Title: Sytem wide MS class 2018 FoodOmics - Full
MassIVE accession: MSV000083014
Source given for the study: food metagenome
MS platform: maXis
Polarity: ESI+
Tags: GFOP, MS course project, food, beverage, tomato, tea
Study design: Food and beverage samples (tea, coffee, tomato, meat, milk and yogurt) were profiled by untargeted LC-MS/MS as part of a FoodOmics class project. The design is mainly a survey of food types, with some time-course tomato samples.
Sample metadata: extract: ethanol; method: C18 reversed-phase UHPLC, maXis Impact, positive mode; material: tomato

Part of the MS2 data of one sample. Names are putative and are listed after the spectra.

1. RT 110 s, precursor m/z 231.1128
{"msms": [[115.0541, 20], [117.0581, 28], [118.0648, 62, "C8H8N+"], [130.0652, 211, "C9H8N+ indolylmethyl (quinolinium)"], [131.0700, 21], [142.0654, 22, "C10H8N+ (loss of C3H7NO2)"], [143.0726, 508, "C10H9N+•"], [144.0790, 126], [146.0598, 106, "C9H8NO+ (loss of C4H7NO)"], [154.0652, 136, "C11H8N+ (loss of C2H7NO2)"], [155.0704, 25], [156.0809, 137, "C11H10N+ (loss of C2H5NO2)"], [157.0882, 119, "C11H11N+•"], [158.0963, 999, "C11H12N+ (loss of C2H3NO2)"], [159.0990, 87], [167.0727, 50], [168.0806, 303, "C12H10N+ (loss of CH5NO2)"], [169.0860, 61], [170.0952, 21], [172.0754, 22], [188.0712, 32, "C11H10NO2+ (loss of C2H5N)"], [214.0863, 28, "C13H12NO2+ (loss of NH3)"]]}
2. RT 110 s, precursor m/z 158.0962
{"msms": [[91.0535, 25], [115.0535, 137, "C9H7+ (loss of C2H5N)"], [116.0616, 70], [117.0579, 95], [128.0514, 36], [130.0637, 115], [131.0708, 21], [142.0650, 135, "C10H8N+ (loss of CH4)"], [143.0726, 999, "C10H9N+•"], [144.0763, 114], [146.0618, 25], [156.0801, 95], [158.0958, 153, "C11H12N+ precursor"]]}
3. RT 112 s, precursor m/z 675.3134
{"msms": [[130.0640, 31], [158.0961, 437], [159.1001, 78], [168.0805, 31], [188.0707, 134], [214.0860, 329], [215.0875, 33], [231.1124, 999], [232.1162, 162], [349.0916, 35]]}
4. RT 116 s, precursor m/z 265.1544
{"msms": [[89.0380, 49, "C7H5+"], [117.0331, 264, "C8H5O+"], [134.0365, 52], [145.0284, 952, "C9H5O2+"], [146.0331, 87], [149.0601, 219, "C9H9O2+ from *C=Cc1ccc(O)c(OC)c1"], [177.0544, 999, "C10H9O3+ feruloyl acylium"], [178.0582, 114]]}
5. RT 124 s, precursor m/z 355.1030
{"msms": [[117.0347, 57], [135.0439, 218, "C8H7O2+"], [145.0283, 152, "C9H5O2+"], [163.0383, 999, "C9H7O3+"], [164.0429, 90], [308.1960, 36], [336.1909, 31], [337.1999, 21]]}
6. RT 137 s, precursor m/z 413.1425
{"msms": [[136.0610, 999], [137.0636, 38], [162.0408, 610, "C6H4N5O+"], [163.0437, 59], [239.1265, 71], [281.0999, 296, "C10H13N6O4+ from *n1cnc2c(NC(=O)NC(C(=O)O)C(C)O)ncnc21"], [282.0987, 31, "C14H12N5O2+"]]}
7. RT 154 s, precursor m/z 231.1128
{"msms": [[115.0548, 26], [117.0581, 29], [118.0645, 59, "C8H8N+"], [130.0650, 202, "C9H8N+ indolylmethyl (quinolinium)"], [142.0648, 34, "C10H8N+ (loss of C3H7NO2)"], [143.0727, 554, "C10H9N+•"], [144.0784, 124], [146.0598, 91, "C9H8NO+ (loss of C4H7NO)"], [154.0648, 146, "C11H8N+ (loss of C2H7NO2)"], [155.0704, 30], [156.0805, 145, "C11H10N+ (loss of C2H5NO2)"], [157.0886, 132, "C11H11N+•"], [158.0963, 999, "C11H12N+ (loss of C2H3NO2)"], [159.0991, 89], [167.0728, 60], [168.0805, 313, "C12H10N+ (loss of CH5NO2)"], [169.0865, 61], [170.0950, 22], [188.0702, 35, "C11H10NO2+ (loss of C2H5N)"], [196.0762, 24, "C13H10NO+ (loss of H2O + NH3)"], [214.0868, 28, "C13H12NO2+ (loss of NH3)"]]}
8. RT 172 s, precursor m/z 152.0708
{"msms": [[78.0332, 40, "C5H4N+ (loss of C3H6O2)"], [79.0557, 173], [95.0490, 36], [96.0452, 319, "C5H6NO+ (loss of C3H4O)"], [104.0498, 92, "C7H6N+ (loss of CH4O2)"], [105.0354, 126], [105.0568, 156, "C7H7N+•"], [106.0364, 39], [106.0644, 433, "C7H8N+ (loss of CH2O2)"], [107.0503, 35], [107.0665, 32], [109.0522, 33], [110.0236, 37], [112.0401, 63, "C5H6NO2+ (loss of C3H4)"], [116.0502, 83, "C8H6N+ (loss of 2 H2O)"], [117.0564, 191, "C8H7N+•"], [122.0606, 109, "C7H8NO+ (loss of CH2O)"], [132.0418, 59], [133.0521, 979, "C8H7NO+•"], [134.0601, 999, "C8H8NO+ (loss of H2O)"], [135.0627, 80], [152.0718, 119, "C8H10NO2+ precursor"]]}
9. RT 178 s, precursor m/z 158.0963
{"msms": [[84.0448, 24], [115.0547, 117, "C9H7+ (loss of C2H5N)"], [116.0615, 48], [117.0582, 60], [128.0592, 24], [130.0629, 59], [131.0700, 22], [142.0668, 100], [143.0730, 999, "C10H9N+•"], [144.0753, 154], [156.0828, 51], [158.0960, 137, "C11H12N+ precursor"]]}
10. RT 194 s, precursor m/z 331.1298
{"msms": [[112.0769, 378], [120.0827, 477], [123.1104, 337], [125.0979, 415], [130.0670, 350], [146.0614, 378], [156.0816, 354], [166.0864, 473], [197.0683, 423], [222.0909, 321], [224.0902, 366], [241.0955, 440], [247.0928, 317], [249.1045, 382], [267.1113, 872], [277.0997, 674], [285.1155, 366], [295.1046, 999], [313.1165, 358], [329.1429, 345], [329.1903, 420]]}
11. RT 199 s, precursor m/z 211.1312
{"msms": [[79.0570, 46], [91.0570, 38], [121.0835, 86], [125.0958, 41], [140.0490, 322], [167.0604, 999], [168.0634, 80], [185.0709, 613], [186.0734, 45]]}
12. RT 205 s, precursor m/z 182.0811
{"msms": [[69.0330, 33], [79.0537, 37], [80.0497, 106, "C5H6N+"], [106.0653, 73, "C7H8N+ (loss of C2H4O3)"], [108.0461, 53], [108.0806, 99, "C7H10N+ (loss of C2H2O3)"], [115.0543, 83], [118.0651, 321, "C8H8N+ (loss of CH2O2 + H2O)"], [119.0700, 54], [136.0756, 999, "C8H10NO+ (loss of CH2O2)"], [137.0763, 108], [142.0674, 35], [182.0808, 37, "C9H12NO3+ precursor"]]}

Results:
1 (231.1128): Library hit: Tetrahydroharman-3-carboxylic acid; C13H14N2O2; [M+H]+; CC1NC(C(=O)O)Cc2c1[nH]c1ccccc21. May be an in-source fragment of 3.
2 (158.0962): The ion is C11H12N+. May be an in-source fragment. Possibly an in-source product of 1.
3 (675.3134): Unassigned.
4 (265.1544): Neutral formula C14H20N2O3 ([M+H]+); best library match Feruloylputrescine, SMILES COc1cc(C=CC(=O)NCCCCN)ccc1O.
5 (355.1030): Chlorogenic Acid, C16H18O9, [M+H]+, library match (level 2). SMILES Oc1ccc(C=CC(=O)OC2CC(O)(C(=O)O)CC(O)C2O)cc1O Alternative with the same formula: Cryptochlorogenic acid (O=C(C=Cc1ccc(O)c(O)c1)OC1C(O)CC(O)(C(=O)O)CC1O).
6 (413.1425): C15H20N6O8, seen as [M+H]+. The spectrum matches N6-Threonylcarbamoyladenosine, C1(CO)OC(n2cnc3c(NC(=O)NC(C(=O)O)C(C)O)ncnc32)C(O)C1O (MSI level 2).
7 (231.1128): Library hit: Tetrahydroharman-3-carboxylic acid; C13H14N2O2; [M+H]+; CC1NC(C(=O)O)Cc2c1[nH]c1ccccc21.
8 (152.0708): C8H10NO2+; most likely C8H9NO2 as [M+H]+. No structure assigned. Confidence 0.96.
Chance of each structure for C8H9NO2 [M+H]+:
2-(3-hydroxyprop-1-enyl)pyridin-3-ol, OCC=Cc1ncccc1O 0.08
1-(3-hydroxy-2-pyridinyl)propan-1-one, CCC(=O)c1ncccc1O 0.04
6-(3-hydroxyprop-1-enyl)pyridin-3-ol, OCC=Cc1ccc(O)cn1 0.04
none of these 0.84
9 (158.0963): The ion is C11H12N+. May be an in-source fragment.
10 (331.1298): Unknown.
11 (211.1312): Not annotated.
12 (182.0811): C9H12NO3+; most likely C9H11NO3 as [M+H]+. No structure assigned.
Chance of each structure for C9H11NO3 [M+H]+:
4-(2-Formyl-1H-pyrrol-1-yl)butanoic acid, O=Cc1cccn1CCCC(=O)O 0.08
4-(3-formylpyrrol-1-yl)butanoic acid, O=Cc1ccn(CCCC(=O)O)c1 0.03
none of these 0.89
